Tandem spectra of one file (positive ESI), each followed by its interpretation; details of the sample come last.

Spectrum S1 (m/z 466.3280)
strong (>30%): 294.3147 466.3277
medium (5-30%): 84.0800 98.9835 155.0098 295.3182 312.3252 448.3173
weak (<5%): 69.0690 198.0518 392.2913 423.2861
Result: Ion C23H49NO6P+, likely [M+H]+ of C23H48NO6P; structure open. Class: Glycerophospholipids. (p = 0.98). tR 14.5 min.
Structure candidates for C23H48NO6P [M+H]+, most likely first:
CCCCCCCCC=CCCCCCCCCNCCOP(=O)(O)OCC(O)CO (in silico) (9%)
other (91%)
Assigned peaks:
466.3277 C23H49NO6P+ (precursor)
448.3173 C23H47NO5P+ loss of H2O
312.3252 C20H42NO+
294.3147 C20H40N+
155.0098 C3H8O5P+
98.9835 H4O4P+
84.0800 C5H10N+

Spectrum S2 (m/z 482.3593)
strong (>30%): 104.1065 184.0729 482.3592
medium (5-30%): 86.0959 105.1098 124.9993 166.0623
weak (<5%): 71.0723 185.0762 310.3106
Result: C24H52NO6P, seen as [M+H]+: LPC O-16:0. Compound class: ether lysophosphatidylcholine. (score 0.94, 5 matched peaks). tR 13.0 min.
Assigned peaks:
482.3592 C24H53NO6P+ (precursor)
166.0623 C5H13NO3P+
124.9993 C2H6O4P+
104.1065 C5H14NO+
86.0959 C5H12N+

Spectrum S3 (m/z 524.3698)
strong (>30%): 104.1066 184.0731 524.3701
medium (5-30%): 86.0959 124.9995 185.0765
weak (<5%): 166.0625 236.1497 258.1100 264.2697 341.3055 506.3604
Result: lysophosphatidylcholine; LPC 18:0; C26H54NO7P; [M+H]+. The spectrum gives chain length, not branching or attachment site. tR 14.2 min.
Assigned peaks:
524.3701 C26H55NO7P+ (precursor)
166.0625 C5H13NO3P+
124.9995 C2H6O4P+
104.1066 C5H14NO+
86.0959 C5H12N+

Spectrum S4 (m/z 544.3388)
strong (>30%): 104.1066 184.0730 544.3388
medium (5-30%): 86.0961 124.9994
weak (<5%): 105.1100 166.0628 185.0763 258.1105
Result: lysophosphatidylcholine; LPC 20:4; C28H50NO7P; [M+H]+. tR 12.5 min.
Assigned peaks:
544.3388 C28H51NO7P+ (precursor)
124.9994 C2H6O4P+
104.1066 C5H14NO+
86.0961 C5H12N+

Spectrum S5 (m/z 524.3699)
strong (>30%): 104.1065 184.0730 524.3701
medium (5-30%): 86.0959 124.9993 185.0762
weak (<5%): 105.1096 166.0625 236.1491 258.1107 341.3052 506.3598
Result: Fragments are those of a lysophosphatidylcholine. Mass fits LPC 18:0, C26H54NO7P, as [M+H]+. Branching and the place of the chain on the backbone are not determined. tR 14.2 min.
Assigned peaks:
524.3701 C26H55NO7P+ (precursor)
166.0625 C5H13NO3P+
124.9993 C2H6O4P+
104.1065 C5H14NO+
86.0959 C5H12N+

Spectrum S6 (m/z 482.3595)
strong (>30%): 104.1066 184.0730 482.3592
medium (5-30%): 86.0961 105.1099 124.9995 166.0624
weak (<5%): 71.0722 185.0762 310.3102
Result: C24H52NO6P, seen as [M+H]+: LPC O-16:0. The spectrum gives chain length, not branching or attachment site. Class: ether lysophosphatidylcholine. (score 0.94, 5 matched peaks). tR 12.9 min.
Assigned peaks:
482.3592 C24H53NO6P+ (precursor)
166.0624 C5H13NO3P+
124.9995 C2H6O4P+
104.1066 C5H14NO+
86.0961 C5H12N+

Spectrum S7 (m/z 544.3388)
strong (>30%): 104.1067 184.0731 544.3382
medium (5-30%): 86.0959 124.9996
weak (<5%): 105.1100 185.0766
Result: Level 3: LPC 20:4 | C28H50NO7P | [M+H]+. Double-bond position and branching are not determined. tR 12.5 min.
Assigned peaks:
544.3382 C28H51NO7P+ (precursor)
124.9996 C2H6O4P+
104.1067 C5H14NO+
86.0959 C5H12N+

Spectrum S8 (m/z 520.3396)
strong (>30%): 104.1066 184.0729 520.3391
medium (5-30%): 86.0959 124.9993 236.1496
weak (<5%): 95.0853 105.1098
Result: lysophosphatidylcholine; LPC 18:2; C26H50NO7P; [M+H]+. Double-bond position and branching are not determined. tR 12.4 min.
Assigned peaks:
520.3391 C26H51NO7P+ (precursor)
124.9993 C2H6O4P+
104.1066 C5H14NO+
86.0959 C5H12N+

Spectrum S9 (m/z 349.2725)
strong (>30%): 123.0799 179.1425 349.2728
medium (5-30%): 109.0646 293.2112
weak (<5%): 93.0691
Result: Composition C22H37O3+; not identified further. (p = 0.99). tR 14.2 min.
Assigned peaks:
349.2728 C22H37O3+ (precursor)
293.2112 C18H29O3+ loss of C4H8
179.1425 C12H19O+
123.0799 C8H11O+
109.0646 C7H9O+
93.0691 C7H9+

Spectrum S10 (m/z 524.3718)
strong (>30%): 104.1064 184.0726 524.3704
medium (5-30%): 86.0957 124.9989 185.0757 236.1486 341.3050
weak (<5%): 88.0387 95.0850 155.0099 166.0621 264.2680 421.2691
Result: LPC 18:0, C26H54NO7P, [M+H]+; lysophosphatidylcholine by its class-specific fragments. The spectrum gives chain length, not branching or attachment site. tR 13.9 min.
Assigned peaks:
524.3704 C26H55NO7P+ (precursor)
341.3050 C21H41O3+
124.9989 C2H6O4P+
104.1064 C5H14NO+
86.0957 C5H12N+

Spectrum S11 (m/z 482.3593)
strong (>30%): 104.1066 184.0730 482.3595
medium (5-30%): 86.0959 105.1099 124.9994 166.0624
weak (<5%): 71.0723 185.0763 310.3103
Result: C24H52NO6P, seen as [M+H]+: LPC O-16:0. The spectrum gives chain length, not branching or attachment site. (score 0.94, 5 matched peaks). tR 12.9 min.
Assigned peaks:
482.3595 C24H53NO6P+ (precursor)
166.0624 C5H13NO3P+
124.9994 C2H6O4P+
104.1066 C5H14NO+
86.0959 C5H12N+

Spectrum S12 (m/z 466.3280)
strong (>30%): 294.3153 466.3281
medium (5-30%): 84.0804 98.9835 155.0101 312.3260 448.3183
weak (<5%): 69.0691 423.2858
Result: Ion C23H49NO6P+, likely [M+H]+ of C23H48NO6P; structure open. Class: Glycerophospholipids. (p = 0.95). tR 14.4 min.
Assigned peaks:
466.3281 C23H49NO6P+ (precursor)
448.3183 C23H47NO5P+ loss of H2O
312.3260 C20H42NO+
294.3153 C20H40N+
155.0101 C3H8O5P+
98.9835 H4O4P+
84.0804 C5H10N+

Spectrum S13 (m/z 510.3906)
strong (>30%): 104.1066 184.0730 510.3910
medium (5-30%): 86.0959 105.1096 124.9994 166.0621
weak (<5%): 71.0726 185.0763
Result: Lipid LPC O-18:0 (C26H56NO6P, [M+H]+), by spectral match. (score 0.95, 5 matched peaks). tR 14.6 min.
Assigned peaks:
510.3910 C26H57NO6P+ (precursor)
166.0621 C5H13NO3P+
124.9994 C2H6O4P+
104.1066 C5H14NO+
86.0959 C5H12N+

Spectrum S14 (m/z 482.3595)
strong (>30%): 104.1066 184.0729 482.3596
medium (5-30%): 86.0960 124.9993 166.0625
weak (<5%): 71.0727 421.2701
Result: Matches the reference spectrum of LPC O-16:0: C24H52NO6P, ion [M+H]+. Branching and the place of the chain on the backbone are not determined. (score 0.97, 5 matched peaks). tR 13.4 min.
Assigned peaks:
482.3596 C24H53NO6P+ (precursor)
166.0625 C5H13NO3P+
124.9993 C2H6O4P+
104.1066 C5H14NO+
86.0960 C5H12N+

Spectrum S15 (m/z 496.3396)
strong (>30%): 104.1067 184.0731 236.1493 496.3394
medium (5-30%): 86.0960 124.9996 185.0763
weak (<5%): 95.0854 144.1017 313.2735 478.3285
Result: LPC 16:0, C24H50NO7P, [M+H]+; lysophosphatidylcholine by its class-specific fragments. Branching and the place of the chain on the backbone are not determined. tR 12.6 min.
Assigned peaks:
496.3394 C24H51NO7P+ (precursor)
124.9996 C2H6O4P+
104.1067 C5H14NO+
86.0960 C5H12N+

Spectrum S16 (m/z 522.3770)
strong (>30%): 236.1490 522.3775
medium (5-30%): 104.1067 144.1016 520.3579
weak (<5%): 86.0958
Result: lyso-DGTS or lyso-DGTA betaine lipid; LDGTS 20:4; C30H51NO6; [M+H]+. tR 12.6 min.
Assigned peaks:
522.3775 C30H52NO6+ (precursor)
236.1490 C10H22NO5+
144.1016 C7H14NO2+

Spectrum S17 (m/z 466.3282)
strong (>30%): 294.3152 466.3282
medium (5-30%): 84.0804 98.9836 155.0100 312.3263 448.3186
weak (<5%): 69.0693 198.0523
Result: Ion C23H49NO6P+, likely [M+H]+ of C23H48NO6P; structure open. Class: Glycerophospholipids. (p = 0.94). tR 14.7 min.
Assigned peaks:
466.3282 C23H49NO6P+ (precursor)
448.3186 C23H47NO5P+ loss of H2O
312.3263 C20H42NO+
294.3152 C20H40N+
155.0100 C3H8O5P+
98.9836 H4O4P+
84.0804 C5H10N+

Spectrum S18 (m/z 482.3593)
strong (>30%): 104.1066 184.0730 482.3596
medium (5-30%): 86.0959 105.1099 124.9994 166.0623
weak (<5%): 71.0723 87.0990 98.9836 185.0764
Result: LPC O-16:0, C24H52NO6P, [M+H]+ (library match). The spectrum gives chain length, not branching or attachment site. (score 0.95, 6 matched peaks). tR 13.2 min.
Assigned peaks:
482.3596 C24H53NO6P+ (precursor)
166.0623 C5H13NO3P+
124.9994 C2H6O4P+
104.1066 C5H14NO+
98.9836 H4O4P+
86.0959 C5H12N+

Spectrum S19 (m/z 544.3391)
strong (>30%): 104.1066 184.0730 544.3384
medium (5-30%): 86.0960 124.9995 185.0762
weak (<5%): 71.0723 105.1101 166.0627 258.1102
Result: [M+H]+ of LPC 20:4, C28H50NO7P (rule-based lipid annotation). Double-bond position and branching are not determined. tR 12.4 min.
Assigned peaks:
544.3384 C28H51NO7P+ (precursor)
124.9995 C2H6O4P+
104.1066 C5H14NO+
86.0960 C5H12N+

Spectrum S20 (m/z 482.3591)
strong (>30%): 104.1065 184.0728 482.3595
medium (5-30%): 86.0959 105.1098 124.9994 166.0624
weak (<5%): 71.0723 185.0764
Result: C24H52NO6P, seen as [M+H]+: LPC O-16:0. Belongs to ether lysophosphatidylcholine. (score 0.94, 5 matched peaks). tR 13.2 min.
Assigned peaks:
482.3595 C24H53NO6P+ (precursor)
166.0624 C5H13NO3P+
124.9994 C2H6O4P+
104.1065 C5H14NO+
86.0959 C5H12N+

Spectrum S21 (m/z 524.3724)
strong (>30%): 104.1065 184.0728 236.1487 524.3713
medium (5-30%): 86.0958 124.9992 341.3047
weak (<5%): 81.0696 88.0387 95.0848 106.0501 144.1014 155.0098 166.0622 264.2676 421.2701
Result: lysophosphatidylcholine; LPC 18:0; C26H54NO7P; [M+H]+. Branching and the place of the chain on the backbone are not determined. tR 13.9 min.
Assigned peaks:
524.3713 C26H55NO7P+ (precursor)
341.3047 C21H41O3+
124.9992 C2H6O4P+
104.1065 C5H14NO+
86.0958 C5H12N+

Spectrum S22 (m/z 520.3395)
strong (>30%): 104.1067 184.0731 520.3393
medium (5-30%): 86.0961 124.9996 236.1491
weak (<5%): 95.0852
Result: Lipid: LPC 18:2 (C26H50NO7P, [M+H]+). The chain is known only by its carbons and double bonds. tR 12.4 min.
Assigned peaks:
520.3393 C26H51NO7P+ (precursor)
124.9996 C2H6O4P+
104.1067 C5H14NO+
86.0961 C5H12N+

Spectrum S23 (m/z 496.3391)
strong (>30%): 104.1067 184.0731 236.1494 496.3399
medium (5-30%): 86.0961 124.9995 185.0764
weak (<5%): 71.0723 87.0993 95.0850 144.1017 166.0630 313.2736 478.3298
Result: [M+H]+ of LPC 16:0, C24H50NO7P (rule-based lipid annotation). tR 12.6 min.
Assigned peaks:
496.3399 C24H51NO7P+ (precursor)
124.9995 C2H6O4P+
104.1067 C5H14NO+
86.0961 C5H12N+

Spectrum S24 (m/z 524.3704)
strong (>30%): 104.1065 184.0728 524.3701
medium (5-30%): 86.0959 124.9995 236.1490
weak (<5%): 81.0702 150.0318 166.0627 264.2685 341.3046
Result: Lipid: LPC 18:0 (C26H54NO7P, [M+H]+). tR 14.4 min.
Assigned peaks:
524.3701 C26H55NO7P+ (precursor)
341.3046 C21H41O3+
264.2685 C18H34N+
166.0627 C5H13NO3P+
124.9995 C2H6O4P+
104.1065 C5H14NO+
86.0959 C5H12N+

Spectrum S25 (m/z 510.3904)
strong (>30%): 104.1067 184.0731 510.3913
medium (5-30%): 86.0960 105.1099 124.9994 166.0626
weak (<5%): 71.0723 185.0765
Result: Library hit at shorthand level: LPC O-18:0 | C26H56NO6P | [M+H]+. Branching and the place of the chain on the backbone are not determined. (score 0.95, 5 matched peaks). tR 14.5 min.
Assigned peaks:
510.3913 C26H57NO6P+ (precursor)
166.0626 C5H13NO3P+
124.9994 C2H6O4P+
104.1067 C5H14NO+
86.0960 C5H12N+

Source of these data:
Organism or sample type: Orbicella faveolata
Mass spectrometer: impact II
Study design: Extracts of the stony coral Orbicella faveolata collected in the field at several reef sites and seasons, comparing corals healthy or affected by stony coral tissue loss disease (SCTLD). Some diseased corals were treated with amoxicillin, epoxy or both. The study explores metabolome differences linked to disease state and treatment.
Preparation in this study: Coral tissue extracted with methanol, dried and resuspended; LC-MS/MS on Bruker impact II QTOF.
Treatment: amoxicillin
Time: Fall
Material: coral tissue extract
Health: SCTLD present
Setting: Sand
Data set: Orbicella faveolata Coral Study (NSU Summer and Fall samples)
